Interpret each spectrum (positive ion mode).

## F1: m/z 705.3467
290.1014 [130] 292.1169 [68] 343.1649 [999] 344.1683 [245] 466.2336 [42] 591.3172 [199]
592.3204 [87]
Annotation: Unassigned. Observed at 252 s.

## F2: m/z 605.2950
148.0757 [250][C9H10NO+] 166.0862 [999][C9H12NO2+] 167.0897 [103] 168.1018 [127][C9H14NO2+] 229.1333 [207][C14H17N2O+] 271.1434 [152][C16H19N2O2+]
273.1228 [54][C15H17N2O3+] 273.1587 [55][C16H21N2O2+] 289.1537 [953][C16H21N2O3+] 290.1570 [161] 291.1693 [183][C16H23N2O3+] 293.1845 [51][C16H25N2O3+]
Annotation: Ion formula C33H41N4O7+; adduct and structure open. (p = 0.92). Observed at 253 s.

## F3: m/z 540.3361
59.0496 [387][C3H7O+] 81.0700 [256][C6H9+] 95.0854 [222][C7H11+] 107.0855 [226][C8H11+] 109.1012 [261][C8H13+] 119.0856 [170][C9H11+]
121.1012 [179][C9H13+] 126.0220 [999][C2H8NO3S+] 133.1013 [197][C10H13+] 135.1170 [190][C10H15+] 145.1012 [379][C11H13+] 147.1168 [211][C11H15+]
159.1167 [402][C12H15+] 161.1326 [185][C12H17+] 165.0911 [233][C10H13O2+] 171.1167 [160][C13H15+] 185.1327 [155][C14H17+] 199.1485 [158][C15H19+]
253.1948 [246][C19H25+] 379.2999 [375] 504.3143 [584][C29H46NO4S+ (loss of 2 H2O)] 505.3171 [240]
Annotation: Tentative composition C29H50NO6S+. (p = 0.78). Observed at 254 s.

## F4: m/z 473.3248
81.0700 [236][C6H9+] 95.0854 [297][C7H11+] 97.0648 [999][C6H9O+] 107.0855 [259][C8H11+] 109.1012 [222][C8H13+] 119.0856 [360][C9H11+]
121.1012 [288][C9H13+] 133.1013 [343][C10H13+] 135.1169 [215][C10H15+] 145.1013 [239][C11H13+] 157.1011 [221][C12H13+] 159.1167 [726][C12H15+]
161.1324 [548][C12H17+] 173.1325 [497][C13H17+] 175.1484 [257][C13H19+] 187.1482 [228][C14H19+] 199.1482 [374][C15H19+] 201.1639 [208][C15H21+]
397.2735 [509][C26H37O3+ (loss of C3H8O2)] 437.3044 [240][C29H41O3+ (loss of 2 H2O)] 455.3155 [549][C29H43O4+ (loss of H2O)] 456.3188 [239]
Annotation: Ion formula C29H45O5+; adduct and structure open. (p = 1.00). Observed at 256 s.

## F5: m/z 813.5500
95.0854 [87][C7H11+] 135.1168 [103][C10H15+] 145.1012 [103][C11H13+] 147.1168 [129][C11H15+] 159.1167 [165][C12H15+] 161.1323 [90][C12H17+]
189.1274 [113][C13H17O+] 195.1379 [91][C12H19O2+] 211.1481 [90][C16H19+] 229.1583 [95][C16H21O+] 325.2515 [95][C23H33O+] 335.2361 [529][C24H31O+]
336.2395 [133] 343.2627 [143][C23H35O2+] 353.2471 [999][C24H33O2+] 354.2505 [244] 355.2625 [313][C24H35O2+] 371.2577 [606][C24H35O3+]
372.2611 [144] 373.2729 [218][C24H37O3+] 389.2682 [355][C24H37O4+] 390.2717 [94]
Annotation: Ion formula C48H77O10+; adduct and structure open. (p = 0.92). Observed at 257 s.

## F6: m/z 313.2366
67.0545 [90][C5H7+] 71.0858 [155][C5H11+] 81.0700 [129][C6H9+] 93.0698 [113][C7H9+] 95.0855 [154][C7H11+] 99.0804 [174][C6H11O+]
107.0854 [106][C8H11+] 109.1013 [183][C8H13+] 119.0856 [134][C9H11+ (loss of C9H22O4)] 121.1013 [109][C9H13+ (loss of C9H20O4)] 133.1013 [127][C10H13+ (loss of C8H20O4)] 135.1170 [93][C10H15+ (loss of C8H18O4)]
141.1275 [239][C9H17O+ (loss of C9H16O3)] 145.1012 [115][C11H13+ (loss of C7H20O4)] 147.0805 [999][C10H11O+ (loss of C8H22O3)] 163.1115 [253][C11H15O+ (loss of C7H18O3)] 187.1120 [132] 251.1789 [94]
267.1735 [102] 269.1892 [307] 277.2156 [246][C18H29O2+ (loss of 2 H2O)] 295.2259 [343][C18H31O3+ (loss of H2O)]
Annotation: Ion formula C18H33O4+; adduct and structure open. (p = 1.00). Observed at 258 s.

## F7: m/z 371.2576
81.0697 [254][C6H9+] 93.0696 [191][C7H9+] 95.0852 [295][C7H11+] 101.0594 [185][C5H9O2+] 105.0696 [273][C8H9+] 107.0852 [625][C8H11+]
109.1009 [212][C8H13+] 119.0853 [431][C9H11+] 121.1009 [258][C9H13+] 133.1010 [390][C10H13+] 135.1165 [220][C10H15+] 145.1009 [354][C11H13+]
147.1165 [500][C11H15+] 159.1163 [433][C12H15+] 161.1319 [274][C12H17+] 185.1321 [182][C14H17+ (loss of C10H18O3)] 199.1478 [208][C15H19+ (loss of C9H16O3)] 211.1476 [293][C16H19+ (loss of C8H16O3)]
213.1632 [265][C16H21+ (loss of C8H14O3)] 247.1682 [360][C16H23O2+ (loss of C8H12O)] 261.1836 [220][C17H25O2+ (loss of C7H10O)] 355.2619 [999]
Annotation: Level 3: related to the [M+H-2H2O]+ ion of cholic acid, CC(CCC(=O)O)C1CCC2C3C(O)CC4CC(O)CCC4(C)C3CC(O)C12C, with -H2 (-2.0157 Da). Ion formula C24H35O3+. The scaffold is a hypothesis. Possibly an in-source product of F5. Observed at 258 s.

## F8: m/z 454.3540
81.0699 [448][C6H9+] 93.0698 [285][C7H9+] 95.0854 [622][C7H11+] 107.0855 [461][C8H11+] 109.1013 [442][C8H13+] 119.0856 [317][C9H11+]
121.1012 [502][C9H13+] 133.1013 [355][C10H13+] 135.1170 [300][C10H15+] 145.1011 [343][C11H13+] 147.1169 [395][C11H15+] 149.1325 [273][C11H17+]
159.1167 [999][C12H15+] 161.1323 [360][C12H17+] 163.1481 [426][C12H19+] 171.1167 [278][C13H15+] 173.1324 [371][C13H17+] 175.1482 [499][C13H19+]
185.1325 [263][C14H17+] 187.1481 [443][C14H19+] 437.3048 [337] 454.3540 [472][C26H48NO5+ (precursor)]
Annotation: Tentative composition C26H48NO5+. (p = 0.88). Observed at 261 s.
Possible structures for C26H44O5 [M+NH4]+ (probability): CCC1C(O)C2C3CCC(C(C)CCC(=O)O)C3(C)CC(O)C2C2(C)CCC(O)CC12, p=0.09; CCOC(=O)CCC(C)C1CCC2C3C(O)C(O)C4CC(O)CCC4(C)C3CCC12C, p=0.07; something else, p=0.84

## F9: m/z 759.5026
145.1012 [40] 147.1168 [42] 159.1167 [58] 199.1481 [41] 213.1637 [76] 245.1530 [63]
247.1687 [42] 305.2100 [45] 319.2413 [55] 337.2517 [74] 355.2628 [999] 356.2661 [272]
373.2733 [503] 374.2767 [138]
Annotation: No annotation. Observed at 263 s.

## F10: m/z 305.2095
81.0700 [103][C6H9+] 93.0698 [84][C7H9+] 95.0854 [236][C7H11+] 107.0855 [235][C8H11+ (loss of C11H18O3)] 111.0805 [102][C7H11O+ (loss of C12H18O2)] 121.1012 [109][C9H13+ (loss of C10H16O3)]
125.0962 [561][C8H13O+ (loss of C11H16O2)] 133.1012 [96][C10H13+ (loss of C9H16O3)] 135.1169 [447][C10H15+ (loss of C9H14O3)] 147.1169 [518][C11H15+ (loss of C8H14O3)] 149.1325 [368][C11H17+ (loss of C8H12O3)] 153.0910 [225][C9H13O2+ (loss of C10H16O)]
159.1167 [447][C12H15+ (loss of C7H14O3)] 161.1325 [96][C12H17+ (loss of C7H12O3)] 205.1223 [213][C13H17O2+ (loss of C6H12O)] 217.1222 [121][C14H17O2+ (loss of C5H12O)] 223.1327 [999][C13H19O3+ (loss of C6H10)] 224.1373 [153]
229.1948 [211][C17H25+ (loss of C2H4O3)] 235.1325 [521][C14H19O3+ (loss of C5H10)] 236.1359 [100] 305.2101 [432][C19H29O3+ (precursor)]
Annotation: Ion formula C19H29O3+; adduct and structure open. (p = 1.00). Observed at 264 s.

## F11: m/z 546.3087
145.1012 [52][C11H13+] 159.1166 [44][C12H15+] 269.1893 [71][C19H25O+] 377.2838 [49] 395.2944 [397] 396.2977 [135]
413.3049 [999][C24H45O3S+ (loss of C3H3NO5)] 414.3083 [341] 415.3168 [81] 466.3527 [319][C27H48NO5+ (loss of SO3)] 467.3562 [112]
Annotation: Ion formula C27H48NO8S+; adduct and structure open. Class: Steroids and steroid derivatives. (p = 0.97). Observed at 265 s.

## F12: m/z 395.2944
81.0700 [583][C6H9+] 93.0698 [96][C7H9+] 95.0855 [155][C7H11+] 97.1012 [110][C7H13+] 105.0699 [121][C8H9+] 107.0492 [108][C7H7O+]
107.0856 [120][C8H11+] 109.1012 [136][C8H13+] 121.1013 [99][C9H13+] 131.0857 [117][C10H11+] 143.0858 [116][C11H11+] 145.1013 [225][C11H13+]
157.1011 [492][C12H13+] 159.1168 [157][C12H15+] 171.1167 [110][C13H15+] 183.1171 [106][C14H15+] 197.1327 [137][C15H17+ (loss of C12H22O2)] 211.1482 [169][C16H19+ (loss of C11H20O2)]
253.1944 [104][C19H25+ (loss of C8H14O2)] 271.1194 [160] 272.1272 [346] 395.2944 [999][C27H39O2+ (precursor)]
Annotation: Ion formula C27H39O2+; adduct and structure open. (p = 1.00). Observed at 266 s.

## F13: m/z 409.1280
107.0490 [841][C7H7O+] 108.0523 [56] 153.0545 [605][C8H9O3+] 154.0578 [55] 163.0387 [117][C9H7O3+] 167.0337 [313][C8H7O4+]
179.0337 [999][C9H7O4+] 180.0370 [110] 193.0496 [197][C10H9O4+] 197.0445 [853][C9H9O5+] 198.0479 [97] 209.0442 [124][C10H9O5+]
229.0854 [112][C14H13O3+ (loss of C9H8O4)] 257.0801 [238][C15H13O4+ (loss of C8H8O3)] 269.0799 [66][C16H13O4+ (loss of C7H8O3)] 285.0746 [107][C16H13O5+ (loss of C7H8O2)] 287.0902 [54][C16H15O5+ (loss of C7H6O2)] 303.0851 [369][C16H15O6+ (loss of C7H6O)]
304.0885 [75] 315.0850 [783][C17H15O6+ (loss of C6H6O)] 316.0888 [175] 355.2622 [175]
Annotation: Likely formula C23H20O7 ([M+H]+, ion C23H21O7+). (p = 0.97). Observed at 268 s.

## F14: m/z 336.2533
81.0711 [82][C6H9+] 95.0866 [95][C7H11+] 107.0855 [94][C8H11+] 109.1012 [261][C8H13+] 123.1168 [227][C9H15+] 133.1013 [122][C10H13+]
135.1170 [73][C10H15+] 147.1168 [165][C11H15+ (loss of C9H19NO3)] 151.1116 [98][C10H15O+ (loss of C10H19NO2)] 159.1168 [95][C12H15+ (loss of C8H19NO3)] 173.1325 [88][C13H17+ (loss of C7H17NO3)] 193.1224 [174][C12H17O2+ (loss of C8H17NO)]
199.1482 [118] 245.2257 [73][C18H29+ (loss of C2H5NO3)] 255.2102 [402][C19H27+ (loss of CH7NO3)] 256.2137 [98] 273.2205 [889][C19H29O+ (loss of CH5NO2)] 274.2240 [240]
301.2151 [599][C20H29O2+ (loss of H2O + NH3)] 302.2181 [151] 319.2254 [999][C20H31O3+ (loss of NH3)] 320.2289 [257]
Annotation: Ion formula C20H34NO3+; adduct and structure open. Class: Prenol lipids. (p = 1.00). Observed at 269 s.

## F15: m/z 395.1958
107.0491 [315][C7H7O+] 152.0705 [53][C8H10NO2+] 229.1332 [311][C14H17N2O+ (loss of C9H10O3)] 230.1365 [54] 271.1434 [87][C16H19N2O2+ (loss of C7H8O2)] 272.1264 [44][C16H18NO3+ (loss of C7H9NO)]
288.1457 [99] 289.1537 [999][C16H21N2O3+ (loss of C7H6O)] 290.1569 [219] 395.1960 [290][C23H27N2O4+ (precursor)]
Annotation: Likely formula C23H26N2O4 ([M+H]+, ion C23H27N2O4+). (p = 0.98). Observed at 270 s.

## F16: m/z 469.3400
81.0700 [729][C6H9+] 93.0699 [531][C7H9+] 95.0855 [999][C7H11+] 107.0856 [701][C8H11+] 109.1012 [801][C8H13+] 119.0855 [520][C9H11+]
121.1012 [762][C9H13+] 133.1013 [609][C10H13+] 135.1169 [576][C10H15+] 145.1014 [608][C11H13+] 147.1171 [599][C11H15+] 149.0961 [752][C10H13O+]
149.1326 [426][C11H17+] 159.1168 [804][C12H15+] 161.1324 [631][C12H17+] 173.1325 [472][C13H17+] 175.1482 [485][C13H19+] 187.1483 [490][C14H19+]
201.1670 [449] 344.1706 [427] 351.3051 [408][C26H39+ (loss of C3H6N2O3)] 433.3130 [551]
Annotation: Best formula C29H44N2O3 as [M+H]+; not identified further. Observed at 276 s.

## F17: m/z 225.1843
55.0548 [181][C4H7+ (loss of C10H18O2)] 67.0545 [225][C5H7+ (loss of C9H18O2)] 69.0702 [351][C5H9+ (loss of C9H16O2)] 81.0700 [420][C6H9+ (loss of C8H16O2)] 83.0856 [304][C6H11+ (loss of C8H14O2)] 91.0541 [233][C7H7+ (loss of C7H18O2)]
93.0699 [254][C7H9+ (loss of C7H16O2)] 95.0855 [485][C7H11+ (loss of C7H14O2)] 97.1012 [384][C7H13+ (loss of C7H12O2)] 105.0710 [154][C8H9+ (loss of C6H16O2)] 107.0855 [261][C8H11+ (loss of C6H14O2)] 109.1012 [460][C8H13+ (loss of C6H12O2)]
119.0857 [341][C9H11+ (loss of C5H14O2)] 121.1015 [212][C9H13+ (loss of C5H12O2)] 123.1168 [314][C9H15+ (loss of C5H10O2)] 133.1014 [504] 147.1170 [278][C11H15+ (loss of C3H10O2)] 161.1346 [158]
165.1638 [160][C12H21+ (loss of C2H4O2)] 189.1639 [999][C14H21+ (loss of 2 H2O)] 190.1674 [247] 207.1744 [550][C14H23O+ (loss of H2O)]
Annotation: Ion formula C14H25O2+; adduct and structure open. (p = 1.00). Observed at 280 s.

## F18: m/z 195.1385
57.0704 [783][C4H9+ (loss of C8H10O2)] 58.0660 [126] 59.0499 [133][C3H7O+ (loss of C9H12O)] 67.0545 [168][C5H7+ (loss of C7H12O2)] 81.0700 [255][C6H9+ (loss of C6H10O2)] 83.0864 [140][C6H11+ (loss of C6H8O2)]
93.0698 [273][C7H9+ (loss of C5H10O2)] 95.0855 [487][C7H11+ (loss of C5H8O2)] 107.0855 [261][C8H11+ (loss of C4H8O2)] 109.1012 [999][C8H13+ (loss of C4H6O2)] 111.0805 [413][C7H11O+ (loss of C5H8O)] 113.9638 [195]
121.1012 [155][C9H13+ (loss of C3H6O2)] 123.1171 [146][C9H15+ (loss of C3H4O2)] 125.0962 [324][C8H13O+ (loss of C4H6O)] 135.0443 [403] 135.1170 [220][C10H15+ (loss of C2H4O2)] 139.0755 [268][C8H11O2+ (loss of C4H8)]
149.1326 [592][C11H17+ (loss of CH2O2)] 151.1482 [208][C11H19+ (loss of CO2)] 167.1429 [374][C11H19O+ (loss of CO)] 195.1409 [263]
Annotation: Ion formula C12H19O2+; adduct and structure open. (p = 1.00). Observed at 281 s.

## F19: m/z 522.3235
81.0700 [554] 95.0854 [707][C7H11+] 107.0855 [534][C8H11+] 109.1012 [496][C8H13+] 121.1013 [544][C9H13+] 126.0220 [679]
133.1013 [422][C10H13+] 135.1169 [688][C10H15+] 145.1013 [407][C11H13+] 147.1169 [689][C11H15+] 149.1326 [515][C11H17+] 159.1167 [671][C12H15+]
161.1323 [860][C12H17+] 173.1326 [461][C13H17+] 175.1482 [599][C13H19+] 187.1483 [386][C14H19+] 201.1640 [927][C15H21+] 215.1794 [437][C16H23+]
351.3044 [372] 379.2995 [941] 504.3143 [999][C29H46NO4S+ (loss of H2O)] 505.3182 [450]
Annotation: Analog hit: a known compound | CC(CCC(O)C(C)C(=O)O)C1CCC2C3C(O)CC4CC(O)CCC4(C)C3CCC12C | [M+H-2H2O]+ | delta +107.0041 | +C2H5NO2S. Ion formula C29H48NO5S+. The link is tentative. Observed at 281 s.

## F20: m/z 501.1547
107.0490 [999][C7H7O+] 108.0523 [78] 123.0440 [69][C7H7O2+] 151.0389 [83][C8H7O3+] 165.0180 [76][C8H5O4+] 177.0180 [88][C9H5O4+]
183.0288 [63][C8H7O5+] 191.0338 [64][C10H7O4+] 195.0288 [289][C9H7O5+] 243.0646 [48][C14H11O4+] 255.0645 [69][C15H11O4+] 259.0592 [72][C14H11O5+]
271.0592 [128][C15H11O5+] 289.0696 [69][C15H13O6+] 301.0693 [95][C16H13O6+] 313.0693 [229][C17H13O6+ (loss of C12H12O2)] 314.0727 [48] 395.1121 [164][C22H19O7+ (loss of C7H6O)]
396.1155 [50] 407.1120 [205][C23H19O7+ (loss of C6H6O)] 408.1155 [63]
Annotation: Likely formula C29H24O8 ([M+H]+, ion C29H25O8+). (p = 0.97). Observed at 281 s.
Possible structures for C29H24O8 [M+H]+ (probability): gericudranin D, O=C1c2c(O)c(Cc3ccc(O)cc3)c(O)c(Cc3ccc(O)cc3)c2OC(c2ccc(O)cc2)C1O, p=0.13; something else, p=0.87

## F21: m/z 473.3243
81.0699 [625][C6H9+] 93.0699 [381][C7H9+] 95.0855 [753][C7H11+] 107.0855 [598][C8H11+] 109.1012 [730][C8H13+] 119.0856 [490][C9H11+]
121.1012 [570][C9H13+] 123.1169 [362][C9H15+] 133.1014 [465][C10H13+] 135.1169 [539][C10H15+] 145.1012 [418][C11H13+] 147.1168 [447][C11H15+]
149.0961 [999][C10H13O+] 149.1326 [385][C11H17+] 159.1168 [487][C12H15+] 161.1323 [463][C12H17+] 165.0911 [497] 173.1350 [428]
175.1482 [376][C13H19+] 185.1325 [430] 187.1483 [445][C14H19+] 427.3217 [346][C28H43O3+ (loss of CH2O2)]
Annotation: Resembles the [M+H]+ spectrum of Enoxolone (CC1(C(=O)O)CCC2(C)CCC3(C)C(=C2C1)CC(=O)C1C2(C)CCC(O)C(C)(C)C2CCC13C, m/z 471.3469); the precursor differs by +O -CH2. That gives C29H44O5 ([M+H]+). The link is tentative. Observed at 282 s.

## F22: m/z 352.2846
81.0700 [89][C6H9+] 85.0648 [181][C5H9O+] 95.0854 [115][C7H11+] 121.1011 [116][C9H13+] 133.1012 [103][C10H13+] 135.1169 [84][C10H15+]
145.1011 [101][C11H13+] 147.1168 [144][C11H15+] 151.1116 [210][C10H15O+] 159.1165 [178][C12H15+ (loss of C9H23NO3)] 161.1322 [95][C12H17+ (loss of C9H21NO3)] 173.1324 [118][C13H17+ (loss of C8H21NO3)]
185.1324 [90][C14H17+ (loss of C7H21NO3)] 199.1483 [107] 225.1633 [86] 281.2254 [400][C21H29+ (loss of H9NO3)] 282.2289 [115] 299.2357 [999][C21H31O+ (loss of 2 H2O + NH3)]
300.2391 [293] 317.2470 [740][C21H33O2+ (loss of H2O + NH3)] 318.2503 [218] 352.2842 [284][C21H38NO3+ (precursor)]
Annotation: Likely formula C21H34O3 ([M+NH4]+, ion C21H38NO3+). (p = 0.93). Observed at 284 s.
Possible structures for C21H34O3 [M+NH4]+ (probability): 5alpha-pregnan-3alpha,11beta-diol-20-one, CC(=O)C1CCC2C3CCC4CC(O)CCC4(C)C3C(O)CC12C, p=0.14; CC(=O)C1CCC2C3CC(O)C4CC(O)CCC4(C)C3CCC12C, p=0.10; 3alpha,12alpha-Dihydroxy-5beta-pregnan-20-one, CC(=O)C1CCC2C3CCC4CC(O)CCC4(C)C3CC(O)C12C, p=0.04; CC(=O)C1(O)CCC2C3CCC4CC(O)CCC4(C)C3CCC21C, p=0.04; something else, p=0.68

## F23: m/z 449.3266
81.0699 [273][C6H9+] 95.0854 [473][C7H11+] 107.0854 [222][C8H11+] 109.1012 [262][C8H13+] 119.0856 [177][C9H11+] 121.1012 [190][C9H13+]
133.1013 [199][C10H13+] 135.1169 [187][C10H15+] 145.1012 [248][C11H13+] 147.1168 [260][C11H15+] 159.1165 [287][C12H15+] 161.1324 [219][C12H17+]
173.1325 [191][C13H17+] 199.1481 [193][C15H19+] 213.1637 [174][C16H21+] 271.2050 [270][C19H27O+ (loss of C8H18O4)] 355.2628 [274][C24H35O2+ (loss of C3H10O3)] 373.2732 [186][C24H37O3+ (loss of C3H8O2)]
395.2942 [597][C27H39O2+ (loss of 3 H2O)] 396.2977 [219] 413.3047 [999][C27H41O3+ (loss of 2 H2O)] 414.3082 [370]
Annotation: Ion formula C27H45O5+; adduct and structure open. (p = 1.00). Observed at 284 s.

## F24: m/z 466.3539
81.0699 [168][C6H9+] 95.0854 [251][C7H11+] 104.1070 [116] 107.0855 [142][C8H11+] 109.1012 [175][C8H13+] 119.0855 [117][C9H11+]
121.1012 [135][C9H13+] 126.0220 [119] 135.1169 [125][C10H15+] 145.1012 [130][C11H13+] 147.1168 [136][C11H15+] 159.1165 [192][C12H15+]
161.1324 [139][C12H17+] 173.1348 [112] 184.0732 [129] 271.2050 [162] 395.2942 [477][C27H39O2+ (loss of H9NO3)] 396.2980 [185]
413.3049 [999][C27H41O3+ (loss of 2 H2O + NH3)] 414.3083 [351] 431.3158 [641][C27H43O4+ (loss of H2O + NH3)] 432.3189 [228]
Annotation: Ion formula C27H48NO5+; adduct and structure open. Class: Steroids and steroid derivatives. (p = 1.00). Observed at 284 s.

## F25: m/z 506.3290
81.0699 [412][C6H9+] 95.0854 [559][C7H11+] 97.1011 [213][C7H13+] 107.0855 [352][C8H11+] 109.1012 [367][C8H13+] 119.0856 [220][C9H11+]
121.1011 [369][C9H13+] 126.0220 [999][C2H8NO3S+] 133.1012 [288][C10H13+] 135.1169 [431][C10H15+] 145.1011 [238][C11H13+] 147.1168 [472][C11H15+]
149.1325 [317][C11H17+] 159.1167 [283][C12H15+] 161.1323 [505][C12H17+] 163.1479 [235][C12H19+] 175.1481 [452][C13H19+] 189.1638 [255][C14H21+]
201.1638 [687][C15H21+] 215.1793 [549][C16H23+] 381.3147 [338][C27H41O+ (loss of C2H7NO3S)] 506.3300 [872][C29H48NO4S+ (precursor)]
Annotation: Ion formula C29H48NO4S+; adduct and structure open. (p = 0.98). Observed at 285 s.

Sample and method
Source: Mus musculus
Acquired on: Q Exactive
Study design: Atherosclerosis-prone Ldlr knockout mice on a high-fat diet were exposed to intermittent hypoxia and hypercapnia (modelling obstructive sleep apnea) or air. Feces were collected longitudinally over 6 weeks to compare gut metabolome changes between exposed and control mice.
Material: feces
Treatment: intermittent hypoxia and hypercapnia
Genotype: Ldlr knockout
Time: age 14 weeks
Health: obstructive sleep apnea model
Method: RPLC positive mode Q Exactive
Medium: high-fat diet
Project: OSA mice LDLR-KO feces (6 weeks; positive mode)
